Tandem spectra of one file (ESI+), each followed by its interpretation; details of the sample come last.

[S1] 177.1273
(79.054 7) "C6H7+"
(81.070 10) "C6H9+"
(91.054 8) "C7H7+"
(93.070 16) "C7H9+"
(95.049 4) "C6H7O+"
(97.065 3) "C6H9O+"
(105.070 5) "C8H9+"
(107.085 8) "C8H11+"
(117.070 9) "C9H9+"
(119.085 3) "C9H11+"
(121.101 6)
(131.085 11) "C10H11+"
(133.101 16)
(135.080 5)
(135.117 6) "C10H15+"
(149.132 11) "C11H17+"
(159.117 31) "C12H15+"
(177.127 100) "C12H17O+ precursor"
Result: Ion formula C12H17O+; adduct and structure open. Eluted at 4.1 min.

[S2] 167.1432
(79.054 9) "C6H7+"
(81.070 28) "C6H9+"
(83.086 42) "C6H11+"
(84.960 11)
(85.065 6) "C5H9O+"
(93.070 24) "C7H9+"
(95.086 12) "C7H11+"
(97.065 11) "C6H9O+"
(107.086 30) "C8H11+"
(109.065 7) "C7H9O+"
(109.101 7) "C8H13+"
(111.080 17) "C7H11O+"
(121.101 16)
(123.044 5)
(125.096 8)
(149.096 7)
(149.132 80) "C11H17+"
(167.143 100) "C11H19O+ precursor"
Result: Ion formula C11H19O+; adduct and structure open. Eluted at 4.2 min.

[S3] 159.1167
(79.054 2) "C6H7+"
(81.070 2) "C6H9+"
(91.054 5) "C7H7+"
(93.070 1)
(105.070 7) "C8H9+"
(115.054 1)
(117.070 27) "C9H9+"
(119.085 1)
(129.070 1) "C10H9+"
(130.078 1)
(131.085 31) "C10H11+"
(144.093 3)
(157.101 2)
(159.117 100) "C12H15+ precursor"
Result: Ion formula C12H15+; adduct and structure open. Possibly an in-source product of S1. Eluted at 4.2 min.

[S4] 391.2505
(83.049 77) "C5H7O+"
(93.070 57) "C7H9+"
(99.044 77) "C5H7O2+"
(107.085 74) "C8H11+"
(109.065 78) "C7H9O+"
(119.085 62) "C9H11+"
(121.101 60)
(123.080 92)
(125.096 100)
(127.112 60) "C8H15O+"
(135.080 61)
(145.101 53) "C11H13+"
(149.096 76) "C10H13O+"
(153.091 51) "C9H13O2+"
(163.112 75) "C11H15O+"
(189.128 66) "C13H17O+"
(205.122 80) "C13H17O2+"
(375.253 60)
Result: Ion formula C23H35O5+; adduct and structure open. Eluted at 4.6 min.

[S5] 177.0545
(79.054 3)
(81.070 4)
(91.054 3)
(93.070 8) "C7H9+"
(95.086 9)
(107.086 13)
(109.101 3)
(119.085 3)
(121.029 4)
(121.065 3)
(121.101 23)
(131.085 4)
(135.117 7)
(149.023 100) "C8H5O3+"
(149.096 2)
(149.133 3)
(159.117 5)
(177.055 5) "C10H9O3+ precursor"
Result: Ion formula C10H9O3+; adduct and structure open. Eluted at 4.7 min.
Chance of each structure for C10H10O4 [M+H-H2O]+: Monoethyl phthalate, CCOC(=O)c1ccccc1C(=O)O, p=0.19; other, p=0.81

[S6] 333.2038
(81.070 9) "C6H9+"
(85.065 8) "C5H9O+"
(93.070 11) "C7H9+"
(95.085 10) "C7H11+"
(105.070 8) "C8H9+"
(107.085 12) "C8H11+"
(109.065 12) "C7H9O+"
(109.101 9) "C8H13+"
(121.101 12)
(123.080 9)
(133.101 9)
(135.080 8)
(145.101 12) "C11H13+"
(149.096 8) "C10H13O+"
(163.112 9) "C11H15O+"
(205.122 9) "C13H17O2+"
(275.164 9)
(333.204 100) "C18H30NaO4+ precursor"
Result: Ion formula C18H30NaO4+; adduct and structure open. Another ion of the same compound would help confirm this. Eluted at 5.7 min.

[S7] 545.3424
(81.070 8) "C6H9+"
(93.070 10) "C7H9+"
(95.086 11) "C7H11+"
(107.086 11) "C8H11+"
(109.101 10) "C8H13+"
(119.086 11) "C9H11+"
(121.101 9)
(123.117 6) "C9H15+"
(125.096 10)
(133.101 9)
(145.101 7) "C11H13+"
(159.117 11) "C12H15+"
(187.112 7) "C13H15O+"
(187.148 9) "C14H19+"
(189.128 6) "C13H17O+"
(467.317 6) "C30H43O4+"
(527.335 14) "C30H48NaO6+"
(545.345 100) "C30H50NaO7+ precursor"
Result: Likely formula C30H50O7 ([M+Na]+, ion C30H50NaO7+). Eluted at 5.8 min.

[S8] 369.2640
(79.054 27) "C6H7+"
(81.034 19) "C5H5O+"
(81.070 48) "C6H9+"
(93.070 52) "C7H9+"
(95.049 37) "C6H7O+"
(95.086 86) "C7H11+"
(105.070 23) "C8H9+"
(107.086 43) "C8H11+"
(109.101 51) "C8H13+"
(119.085 18) "C9H11+"
(121.101 18)
(125.096 22)
(133.101 29)
(147.117 23) "C11H15+"
(151.112 46) "C10H15O+"
(161.132 27) "C12H17+"
(277.216 100) "C18H29O2+"
(351.254 36)
Result: Level 3: related to MG 18:3, with +O (+15.9949 Da). Likely C21H36O5, observed as [M+H]+. Most simply an extra oxygen (hydroxylated or oxidized form), position undetermined. The scaffold is a hypothesis. Eluted at 5.8 min.

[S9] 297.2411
(79.054 16) "C6H7+"
(81.070 43) "C6H9+"
(83.086 16) "C6H11+"
(85.101 17) "C6H13+"
(93.070 24) "C7H9+"
(95.086 40) "C7H11+"
(97.065 13) "C6H9O+"
(97.101 15) "C7H13+"
(107.086 23) "C8H11+"
(109.101 26) "C8H13+"
(111.080 15) "C7H11O+"
(113.096 18)
(121.101 44)
(123.117 15) "C9H15+"
(133.101 13)
(135.117 26) "C10H15+"
(279.233 23) "C18H31O2+"
(297.241 100) "C18H33O3+ precursor"
Result: Tentative: FA 18:2;O (C18H32O3, [M+H]+). Only the carbons, unsaturation and extra oxygens of the chain are known. Eluted at 5.9 min.

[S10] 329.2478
(81.070 43) "C6H9+"
(93.070 30) "C7H9+"
(95.086 41) "C7H11+"
(105.070 31) "C8H9+"
(107.085 43) "C8H11+"
(109.101 27) "C8H13+"
(119.085 37) "C9H11+"
(121.101 27)
(133.101 22)
(145.101 31) "C11H13+"
(147.117 28) "C11H15+"
(159.117 51) "C12H15+"
(161.133 24) "C12H17+"
(173.133 29) "C13H17+"
(187.148 27) "C14H19+"
(201.163 29) "C15H21+"
(215.180 31) "C16H23+"
(329.247 100) "C22H33O2+ precursor"
Result: Ion formula C22H33O2+; adduct and structure open. Eluted at 6.0 min.

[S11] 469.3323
(95.086 100) "C7H11+"
(107.085 36) "C8H11+"
(109.101 77) "C8H13+"
(119.086 38) "C9H11+"
(121.101 45)
(133.101 43)
(145.101 52) "C11H13+"
(147.117 43) "C11H15+"
(151.112 47)
(159.117 51) "C12H15+"
(173.096 39)
(177.127 42) "C12H17O+"
(185.133 40) "C14H17+"
(187.148 65) "C14H19+"
(189.127 42) "C13H17O+"
(201.164 51) "C15H21+"
(451.320 56)
(469.332 97) "C30H45O4+ precursor"
Result: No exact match. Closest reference: Alisol B 23-acetate, CC(=O)OC(CC(C)C1=C2CC(O)C3C4(C)CCC(=O)C(C)(C)C4CCC3(C)C2(C)CC1)C1OC1(C)C ([M+H-H2O]+ 497.3625), shifted by -28.0313 (-C2H4). That gives C30H45O4+. The link is tentative. Eluted at 6.7 min.

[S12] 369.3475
(197.201 23) "C12H25N2+"
(198.185 100) "C12H24NO+"
(215.212 17) "C12H27N2O+"
(369.347 4) "C22H45N2O2+ precursor"
Result: Likely formula C22H44N2O2 ([M+H]+, ion C22H45N2O2+). Eluted at 6.8 min.
Chance of each structure for C22H44N2O2 [M+H]+: N-[2-(decanoylamino)ethyl]decanamide, CCCCCCCCCC(=O)NCCNC(=O)CCCCCCCCC, p=0.35; other, p=0.65

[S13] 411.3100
(81.070 18) "C6H9+"
(83.086 10) "C6H11+"
(93.070 12) "C7H9+"
(95.085 15) "C7H11+"
(97.101 7) "C7H13+"
(105.070 11) "C8H9+"
(107.085 13) "C8H11+"
(109.101 15) "C8H13+"
(121.101 12)
(133.101 12)
(135.117 10) "C10H15+"
(145.102 10) "C11H13+"
(147.117 7) "C11H15+"
(157.101 7) "C12H13+"
(159.117 12) "C12H15+"
(161.131 7)
(173.132 8) "C13H17+"
(411.310 100) "C24H43O5+ precursor"
Result: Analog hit: 2-[(E)-11-hydroxy-6-(hydroxymethyl)-2,4,8,10-tetramethyldodec-2-enylidene]-4-methylpentanedioic acid | CC(=CC(C)CC(CO)CC(C)CC(C)C(C)O)C=C(CC(C)C(=O)O)C(=O)O | [M+H]+ | delta -1.9793 | +CH2 -O. Ion C24H43O5+, neutral C24H42O5. The scaffold is a hypothesis. Eluted at 7.1 min.

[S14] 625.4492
(81.070 51) "C6H9+"
(83.086 28) "C6H11+"
(93.070 25) "C7H9+"
(95.086 65) "C7H11+"
(107.085 45) "C8H11+"
(109.101 39) "C8H13+"
(119.086 29) "C9H11+"
(121.101 27)
(137.132 22) "C10H17+"
(145.101 26) "C11H13+"
(155.143 32) "C10H19O+"
(157.101 23) "C12H13+"
(171.117 24) "C13H15+"
(173.133 39) "C13H17+"
(185.132 22) "C14H17+"
(199.148 44) "C15H19+"
(419.331 73) "C30H43O+"
(437.342 100) "C30H45O2+"
Result: Ion formula C39H61O6+; adduct and structure open. Eluted at 7.1 min.

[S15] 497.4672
(81.070 3)
(95.085 3)
(107.085 2)
(109.101 3)
(121.101 3)
(197.201 30) "C12H25N2+"
(198.185 100) "C12H24NO+"
(215.212 23) "C12H27N2O+"
(307.311 30) "C20H39N2+"
(308.295 100) "C20H38NO+"
(325.321 20) "C20H41N2O+"
(381.275 5)
(479.456 34) "C30H59N2O2+"
Result: Likely formula C30H60N2O3 ([M+H]+, ion C30H61N2O3+). Likely class: Fatty Acyls. Eluted at 7.5 min.
Chance of each structure for C30H60N2O3 [M+H]+: N-[2-(decanoylamino)ethyl]-12-hydroxyoctadecanamide, CCCCCCCCCC(=O)NCCNC(=O)CCCCCCCCCCC(O)CCCCCC, p=0.48; other, p=0.52

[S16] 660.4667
(79.054 17) "C6H7+"
(81.070 19) "C6H9+"
(83.086 25) "C6H11+"
(93.070 10) "C7H9+"
(95.085 30) "C7H11+"
(97.101 60) "C7H13+"
(107.086 30) "C8H11+"
(109.101 19) "C8H13+"
(125.096 89)
(135.080 13)
(153.091 17) "C9H13O2+"
(171.101 15) "C9H15O3+"
(189.112 62) "C9H17O4+"
(227.128 100) "C12H19O4+"
(397.220 40)
(415.234 30) "C21H35O8+"
(455.336 46) "C26H47O6+"
(625.430 32) "C35H61O9+"
Result: Likely formula C35H62O10 ([M+NH4]+, ion C35H66NO10+). Eluted at 7.7 min.

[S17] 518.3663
(81.070 11) "C6H9+"
(83.086 6) "C6H11+"
(95.085 10) "C7H11+"
(97.101 6) "C7H13+"
(99.044 5) "C5H7O2+"
(109.101 8) "C8H13+"
(121.101 5)
(135.116 4)
(159.065 100) "C7H11O4+"
(167.899 4)
(232.975 4)
(259.880 4)
(265.253 6) "C18H33O+"
(355.201 4)
(365.388 4)
(381.300 51) "C23H41O4+"
Result: Likely formula C27H48O8 ([M+NH4]+, ion C27H52NO8+). Eluted at 7.9 min.
Chance of each structure for C27H48O8 [M+NH4]+: 2,3-diacetyloxypropyl 12-acetyloxyoctadecanoate, CCCCCCC(CCCCCCCCCCC(=O)OCC(COC(C)=O)OC(C)=O)OC(C)=O, p=0.45; 1,3-diacetyloxypropan-2-yl 12-acetyloxyoctadecanoate, CCCCCCC(CCCCCCCCCCC(=O)OC(COC(C)=O)COC(C)=O)OC(C)=O, p=0.07; CCCCCCCC(CCCCCCCCCC(=O)OCC(COC(C)=O)OC(C)=O)OC(C)=O, p=0.06; 2,3-diacetyloxypropyl 9-acetyloxyoctadecanoate, CCCCCCCCCC(CCCCCCCC(=O)OCC(COC(C)=O)OC(C)=O)OC(C)=O, p=0.04; 1,3-diacetyloxypropan-2-yl 10-acetyloxyoctadecanoate, CCCCCCCCC(CCCCCCCCC(=O)OC(COC(C)=O)COC(C)=O)OC(C)=O, p=0.03; other, p=0.35

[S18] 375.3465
(85.101 18) "C6H13+"
(89.060 100)
(97.101 3)
(107.070 7) "C4H11O3+"
(109.065 3)
(109.101 4)
(133.086 14)
(151.096 18) "C6H15O4+"
(278.751 3)
Result: Ion formula C22H47O4+; adduct and structure open. Likely class: Organooxygen compounds. Eluted at 8.0 min.

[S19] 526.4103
(81.070 39) "C6H9+"
(95.085 15) "C7H11+"
(101.060 24) "C5H9O2+"
(107.048 7) "C7H7O+"
(107.086 8) "C8H11+"
(109.101 11) "C8H13+"
(121.101 9)
(129.055 12) "C6H9O3+"
(145.101 10) "C11H13+"
(149.096 34) "C10H13O+"
(163.112 21) "C11H15O+"
(167.107 73) "C10H15O2+"
(173.096 7) "C12H13O+"
(191.106 37) "C12H15O2+"
(209.117 100) "C12H17O3+"
(227.128 11) "C12H19O4+"
(491.374 19) "C30H51O5+"
(509.385 8) "C30H53O6+"
Result: Likely formula C30H52O6 ([M+NH4]+, ion C30H56NO6+). Eluted at 8.1 min.

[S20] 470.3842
(79.054 13) "C6H7+"
(81.070 47) "C6H9+"
(93.070 16) "C7H9+"
(95.049 12) "C6H7O+"
(95.086 23) "C7H11+"
(99.044 10) "C5H7O2+"
(105.070 14) "C8H9+"
(107.086 15) "C8H11+"
(109.101 22) "C8H13+"
(119.085 100) "C9H11+"
(123.117 11) "C9H15+"
(133.101 56)
(137.096 55) "C9H13O+"
(141.054 30) "C7H9O3+"
(151.112 15) "C10H15O+"
(161.096 28) "C11H13O+"
(179.106 59) "C11H15O2+"
(197.117 23) "C11H17O3+"
Result: Ion formula probably C27H52NO5+. Eluted at 8.1 min.

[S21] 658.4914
(79.054 19) "C6H7+"
(81.070 40) "C6H9+"
(95.085 51) "C7H11+"
(97.101 24) "C7H13+"
(101.060 26) "C5H9O2+"
(107.085 15) "C8H11+"
(109.101 22) "C8H13+"
(123.080 100)
(125.096 23)
(141.091 26) "C8H13O2+"
(151.075 21) "C9H11O2+"
(187.096 22) "C9H15O4+"
(243.123 31) "C12H19O5+"
(313.274 49) "C19H37O3+"
(385.222 36) "C20H33O7+"
(455.373 17) "C27H51O5+"
(481.351 61) "C28H49O6+"
(623.453 18) "C36H63O8+"
Result: Likely formula C36H64O9 ([M+NH4]+, ion C36H68NO9+). Eluted at 8.2 min.

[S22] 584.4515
(81.070 15) "C6H9+"
(95.086 16) "C7H11+"
(99.044 18) "C5H7O2+"
(107.086 22) "C8H11+"
(109.101 21) "C8H13+"
(119.085 15) "C9H11+"
(121.101 19)
(125.096 19)
(137.096 17) "C9H13O+"
(139.075 15) "C8H11O2+"
(149.096 98) "C10H13O+"
(153.091 15) "C9H13O2+"
(167.107 76) "C10H15O2+"
(183.101 28) "C10H15O3+"
(195.101 54) "C11H15O3+"
(275.164 60) "C17H23O3+"
(293.175 100) "C17H25O4+"
(549.416 66) "C33H57O6+"
Result: Ion formula probably C33H62NO7+. Eluted at 8.3 min.

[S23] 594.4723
(107.086 11) "C8H11+"
(111.081 13) "C7H11O+"
(121.101 13)
(125.096 33)
(133.101 20)
(135.080 12)
(139.076 13) "C8H11O2+"
(139.112 14) "C9H15O+"
(149.096 29) "C10H13O+"
(151.112 26) "C10H15O+"
(153.091 31) "C9H13O2+"
(167.107 73) "C10H15O2+"
(177.091 15) "C11H13O2+"
(183.101 24) "C10H15O3+"
(195.101 100) "C11H15O3+"
(259.170 14) "C17H23O2+"
(277.180 23) "C17H25O3+"
(295.190 17) "C17H27O4+"
Result: Likely formula C35H60O6 ([M+NH4]+, ion C35H64NO6+). Eluted at 8.6 min.

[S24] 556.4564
(79.054 8) "C6H7+"
(81.070 38) "C6H9+"
(95.085 6) "C7H11+"
(99.044 10) "C5H7O2+"
(101.060 23) "C5H9O2+"
(107.085 9) "C8H11+"
(109.101 6) "C8H13+"
(121.101 8)
(125.060 6) "C7H9O2+"
(129.055 8) "C6H9O3+"
(145.101 9) "C11H13+"
(149.096 35) "C10H13O+"
(163.112 25) "C11H15O+"
(167.107 62) "C10H15O2+"
(191.107 33) "C12H15O2+"
(209.117 100) "C12H17O3+"
(227.127 9) "C12H19O4+"
(521.421 24) "C32H57O5+"
Result: Likely formula C32H58O6 ([M+NH4]+, ion C32H62NO6+). Eluted at 8.7 min.

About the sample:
Source given for the study: Homo sapiens
Acquired on: Q Exactive
Sample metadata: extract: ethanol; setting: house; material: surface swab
Title: Homechem LCMS data
